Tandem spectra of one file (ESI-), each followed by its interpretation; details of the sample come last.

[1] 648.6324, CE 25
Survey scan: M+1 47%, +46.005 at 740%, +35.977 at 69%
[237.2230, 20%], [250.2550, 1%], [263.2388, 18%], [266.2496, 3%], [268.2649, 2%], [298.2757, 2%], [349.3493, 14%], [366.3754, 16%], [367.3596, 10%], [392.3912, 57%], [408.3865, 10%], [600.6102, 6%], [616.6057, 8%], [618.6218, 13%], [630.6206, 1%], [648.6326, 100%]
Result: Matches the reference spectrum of Cer 42:1;O2: C42H83NO3, ion [M-H]-. Observed at 15.2 min.

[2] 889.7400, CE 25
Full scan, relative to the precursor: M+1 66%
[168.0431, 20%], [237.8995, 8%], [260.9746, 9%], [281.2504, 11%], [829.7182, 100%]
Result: Fragments are those of a sphingomyelin. Mass fits SM 44:0;O2, C49H101N2O6P, as [M+HCOO]-. Observed at 15.2 min.

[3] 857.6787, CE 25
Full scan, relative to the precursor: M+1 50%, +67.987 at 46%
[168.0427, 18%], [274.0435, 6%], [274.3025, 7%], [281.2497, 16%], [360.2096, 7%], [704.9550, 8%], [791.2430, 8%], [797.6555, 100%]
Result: SM 42:2;O2, C47H93N2O6P, [M+HCOO]-; sphingomyelin by its class-specific fragments. Observed at 15.2 min.

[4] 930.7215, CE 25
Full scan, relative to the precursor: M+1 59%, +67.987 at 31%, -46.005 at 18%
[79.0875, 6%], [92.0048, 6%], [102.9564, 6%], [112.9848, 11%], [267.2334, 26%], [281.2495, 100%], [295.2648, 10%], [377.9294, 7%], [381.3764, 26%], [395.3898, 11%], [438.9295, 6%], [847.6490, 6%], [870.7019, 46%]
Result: Level 3: PC 43:1 | C51H100NO8P | [M+HCOO]-. Observed at 15.3 min.

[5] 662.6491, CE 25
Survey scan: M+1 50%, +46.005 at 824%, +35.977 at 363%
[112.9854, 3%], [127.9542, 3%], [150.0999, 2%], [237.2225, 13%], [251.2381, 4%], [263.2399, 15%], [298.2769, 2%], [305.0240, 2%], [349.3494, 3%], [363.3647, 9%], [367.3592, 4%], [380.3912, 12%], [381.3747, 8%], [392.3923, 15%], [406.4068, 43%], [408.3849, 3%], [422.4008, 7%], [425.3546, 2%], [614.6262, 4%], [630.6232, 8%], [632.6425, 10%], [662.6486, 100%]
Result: Composition C43H84NO3-; not identified further. Class: Sphingolipids. Observed at 15.4 min.

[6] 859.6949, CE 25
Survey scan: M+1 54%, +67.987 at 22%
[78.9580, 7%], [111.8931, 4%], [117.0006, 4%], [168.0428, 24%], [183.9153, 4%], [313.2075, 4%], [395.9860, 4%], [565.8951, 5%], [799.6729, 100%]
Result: Lipid: SM 42:1;O2 (C47H95N2O6P, [M+HCOO]-). Observed at 15.4 min.

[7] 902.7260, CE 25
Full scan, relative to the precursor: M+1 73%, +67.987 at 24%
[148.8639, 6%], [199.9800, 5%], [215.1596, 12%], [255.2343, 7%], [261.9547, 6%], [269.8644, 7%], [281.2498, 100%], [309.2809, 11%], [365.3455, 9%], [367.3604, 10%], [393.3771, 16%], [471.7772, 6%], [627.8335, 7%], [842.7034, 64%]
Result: Likely formula C50H100NO7P ([M+HCOO]-, ion C51H101NO9P-). Observed at 15.4 min.

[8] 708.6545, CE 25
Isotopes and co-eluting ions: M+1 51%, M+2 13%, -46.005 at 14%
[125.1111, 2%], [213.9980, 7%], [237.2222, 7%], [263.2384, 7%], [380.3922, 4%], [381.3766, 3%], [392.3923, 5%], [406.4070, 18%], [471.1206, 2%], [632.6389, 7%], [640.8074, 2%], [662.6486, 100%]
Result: Composition C44H86NO5-; not identified further. Class: Sphingolipids. Observed at 15.4 min.

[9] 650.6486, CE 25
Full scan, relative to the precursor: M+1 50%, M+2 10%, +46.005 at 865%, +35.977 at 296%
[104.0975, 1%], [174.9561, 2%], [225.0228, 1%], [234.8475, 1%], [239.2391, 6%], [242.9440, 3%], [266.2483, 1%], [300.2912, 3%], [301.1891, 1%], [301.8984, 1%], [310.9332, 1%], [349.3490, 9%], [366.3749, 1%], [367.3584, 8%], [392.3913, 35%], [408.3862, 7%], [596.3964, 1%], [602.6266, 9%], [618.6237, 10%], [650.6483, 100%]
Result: Composition C42H84NO3-; not identified further. Observed at 15.4 min.

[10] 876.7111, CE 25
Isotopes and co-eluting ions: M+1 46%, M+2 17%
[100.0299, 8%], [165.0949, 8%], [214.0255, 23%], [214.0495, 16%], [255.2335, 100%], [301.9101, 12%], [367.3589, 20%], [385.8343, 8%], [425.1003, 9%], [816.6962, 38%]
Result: Likely formula C48H98NO7P ([M+HCOO]-, ion C49H99NO9P-). Class: Glycerophospholipids. Observed at 15.5 min.

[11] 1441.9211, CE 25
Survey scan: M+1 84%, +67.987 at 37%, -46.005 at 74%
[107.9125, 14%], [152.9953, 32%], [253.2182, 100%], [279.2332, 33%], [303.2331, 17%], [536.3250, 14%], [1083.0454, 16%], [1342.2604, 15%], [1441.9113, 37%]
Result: Composition C79H136NaO17P2-; not identified further. Class: Glycerophospholipids. Another ion of the same compound would help confirm this. Observed at 15.5 min.

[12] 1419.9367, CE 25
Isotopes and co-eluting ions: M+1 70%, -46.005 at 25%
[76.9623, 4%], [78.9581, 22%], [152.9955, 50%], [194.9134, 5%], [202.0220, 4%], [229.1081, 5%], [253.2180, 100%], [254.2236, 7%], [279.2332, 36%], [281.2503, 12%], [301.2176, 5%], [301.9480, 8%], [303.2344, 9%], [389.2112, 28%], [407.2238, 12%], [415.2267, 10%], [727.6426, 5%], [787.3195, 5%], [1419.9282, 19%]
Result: Composition C79H137O17P2-; not identified further. Class: Glycerophospholipids. Observed at 15.6 min.

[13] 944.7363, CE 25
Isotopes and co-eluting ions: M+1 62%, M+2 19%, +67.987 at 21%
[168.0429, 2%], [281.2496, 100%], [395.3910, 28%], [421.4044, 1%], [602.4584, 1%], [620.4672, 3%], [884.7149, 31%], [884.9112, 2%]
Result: Lipid: PC 18:1_26:0 (C52H102NO8P, [M+HCOO]-). Observed at 15.7 min.

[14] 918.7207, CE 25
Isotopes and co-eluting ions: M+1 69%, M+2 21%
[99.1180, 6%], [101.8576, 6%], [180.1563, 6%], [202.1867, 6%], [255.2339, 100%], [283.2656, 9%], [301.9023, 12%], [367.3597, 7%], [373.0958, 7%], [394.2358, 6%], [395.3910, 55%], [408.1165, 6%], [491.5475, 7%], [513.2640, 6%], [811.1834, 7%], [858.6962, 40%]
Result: Head-group and chain ions give phosphatidylcholine: PC 16:0_26:0, C50H100NO8P, [M+HCOO]-. Observed at 15.7 min.

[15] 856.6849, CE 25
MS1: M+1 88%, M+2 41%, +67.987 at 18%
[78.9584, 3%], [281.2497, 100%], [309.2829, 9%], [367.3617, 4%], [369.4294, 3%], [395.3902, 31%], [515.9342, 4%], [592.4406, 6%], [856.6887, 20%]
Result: [M-H]- of PE 44:1, C49H96NO8P. Observed at 15.8 min.

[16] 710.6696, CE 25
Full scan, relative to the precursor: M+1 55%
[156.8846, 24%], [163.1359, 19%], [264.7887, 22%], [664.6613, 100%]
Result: Composition C44H88NO5-; not identified further. Class: Sphingolipids. Observed at 15.8 min.

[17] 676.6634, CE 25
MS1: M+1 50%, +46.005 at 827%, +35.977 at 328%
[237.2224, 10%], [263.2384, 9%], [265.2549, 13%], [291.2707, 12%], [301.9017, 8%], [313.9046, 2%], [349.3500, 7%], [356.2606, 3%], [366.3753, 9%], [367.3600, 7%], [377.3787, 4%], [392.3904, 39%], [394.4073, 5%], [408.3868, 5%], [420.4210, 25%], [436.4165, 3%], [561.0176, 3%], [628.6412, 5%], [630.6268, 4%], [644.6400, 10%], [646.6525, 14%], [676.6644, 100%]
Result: Composition C44H86NO3-; not identified further. Class: Sphingolipids. Observed at 15.9 min.

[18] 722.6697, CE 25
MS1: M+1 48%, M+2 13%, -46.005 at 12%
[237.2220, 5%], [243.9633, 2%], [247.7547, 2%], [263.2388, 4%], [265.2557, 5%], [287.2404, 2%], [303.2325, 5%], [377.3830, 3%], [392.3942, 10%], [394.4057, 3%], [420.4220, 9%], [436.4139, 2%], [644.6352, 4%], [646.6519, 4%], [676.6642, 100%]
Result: Composition C45H88NO5-; not identified further. Class: Sphingolipids. Observed at 15.9 min.

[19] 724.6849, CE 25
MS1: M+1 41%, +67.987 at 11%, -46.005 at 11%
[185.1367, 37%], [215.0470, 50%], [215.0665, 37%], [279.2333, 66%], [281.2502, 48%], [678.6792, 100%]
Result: Composition C45H90NO5-; not identified further. Observed at 16.2 min.

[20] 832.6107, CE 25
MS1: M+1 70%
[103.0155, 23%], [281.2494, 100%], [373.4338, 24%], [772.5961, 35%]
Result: Composition C45H87NO10P-; not identified further. Class: Glycerophospholipids. Observed at 16.5 min.

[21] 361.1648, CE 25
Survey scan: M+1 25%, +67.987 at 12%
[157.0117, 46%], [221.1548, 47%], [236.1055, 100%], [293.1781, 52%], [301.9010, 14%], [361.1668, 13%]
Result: Likely formula C17H26O4 ([M-H+HCOONa]-, ion C18H26NaO6-). Another ion of the same compound would help confirm this. Observed at 17.2 min.

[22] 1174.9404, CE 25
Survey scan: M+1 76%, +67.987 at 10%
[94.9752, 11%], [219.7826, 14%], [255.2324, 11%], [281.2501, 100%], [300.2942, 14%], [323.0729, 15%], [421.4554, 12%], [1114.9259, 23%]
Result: Composition C70H129NO10P-; not identified further. Observed at 17.7 min.
Candidates for C69H128NO8P [M+HCOO]-, with the chance of each: 0.14 CCCCCC=CCC=CCC=CCCCCC(=O)NCCOP(=O)(O)OCC(COC=CCCCCCCCCCCCCCCCCCCCCCCCCCC)OC(=O)CCCCCCCC=CCCCCCCCC; 0.06 CCCCCC=CCC=CCC=CCCCCC(=O)NCCOP(=O)(O)OCC(COC=CCCCCCCCCCCCCCCCCCCCCCCCCCC)OC(=O)CCCCCCCCCC=CCCCCCC; 0.80 other

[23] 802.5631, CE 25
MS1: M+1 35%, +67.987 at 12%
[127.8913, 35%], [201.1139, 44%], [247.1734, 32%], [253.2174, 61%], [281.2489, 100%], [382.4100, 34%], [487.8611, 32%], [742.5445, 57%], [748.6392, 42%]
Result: Lipid: PC 16:1_18:1 (C42H80NO8P, [M+HCOO]-). Chain lengths come from the fragments; sn-positions and double-bond positions are open. Observed at 18.9 min.

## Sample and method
Sample origin: Homo sapiens
Acquired on: ABI Sciex 6600 TripleTOF
Sample metadata: genotype: wild type; strain: PLC/PRF/5 (PLC) hepatocellular carcinoma cell line; material: Cultured cells; chromatography: HILIC; ACQUITY UPLC BEH Amide (100 x 2.1mm,1.7um)
Dataset: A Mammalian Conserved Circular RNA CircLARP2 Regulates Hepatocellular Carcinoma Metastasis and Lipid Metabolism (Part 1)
